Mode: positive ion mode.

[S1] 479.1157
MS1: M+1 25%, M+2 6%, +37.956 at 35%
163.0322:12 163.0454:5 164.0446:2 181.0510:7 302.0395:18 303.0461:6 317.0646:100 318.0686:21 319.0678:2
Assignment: The ion is C22H23O12+. Confidence 1.00. Eluted at 0.2 min. Energy setting: 20.
Annotated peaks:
  m/z 181.0510 C9H9O4+
  m/z 317.0646 C16H13O7+

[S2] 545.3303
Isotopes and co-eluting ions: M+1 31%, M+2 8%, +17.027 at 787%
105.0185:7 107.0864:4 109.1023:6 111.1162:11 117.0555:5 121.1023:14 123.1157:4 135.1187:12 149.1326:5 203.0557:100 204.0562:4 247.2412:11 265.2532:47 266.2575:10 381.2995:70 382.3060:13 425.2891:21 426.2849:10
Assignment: Likely formula C28H48O10 ([M+H]+, ion C28H49O10+). Confidence 0.99. Eluted at 2.5 min. Energy setting: 20.
Annotated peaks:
  m/z 105.0185 C3H5O4+
  m/z 109.1023 C8H13+
  m/z 111.1162 C8H15+
  m/z 117.0555 C5H9O3+
  m/z 121.1023 C9H13+
  m/z 123.1157 C9H15+
  m/z 149.1326 C11H17+
  m/z 203.0557 C8H11O6+
  m/z 247.2412 C18H31+
  m/z 265.2532 C18H33O+
  m/z 381.2995 C23H41O4+
  m/z 425.2891 C24H41O6+

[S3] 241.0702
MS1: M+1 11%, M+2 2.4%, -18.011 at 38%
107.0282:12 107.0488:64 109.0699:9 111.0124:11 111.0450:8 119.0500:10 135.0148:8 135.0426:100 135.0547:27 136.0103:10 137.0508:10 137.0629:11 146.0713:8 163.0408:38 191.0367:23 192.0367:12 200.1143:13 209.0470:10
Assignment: The ion is C11H13O6+. Confidence 0.92. Eluted at 0.3 min. Energy setting: 20.
Annotated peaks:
  m/z 107.0488 C7H7O+
  m/z 111.0450 C6H7O2+
  m/z 119.0500 C8H7O+
  m/z 135.0426 C8H7O2+
  m/z 163.0408 C9H7O3+ loss of C2H6O3

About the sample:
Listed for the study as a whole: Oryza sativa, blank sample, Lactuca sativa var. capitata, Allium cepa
Acquired on: Waters Xevo G2 Q-Tof
Sample metadata: tissue: leaf, stem; growth med: soil (promix and vermiculite); organism: Sesamum indicum
Title: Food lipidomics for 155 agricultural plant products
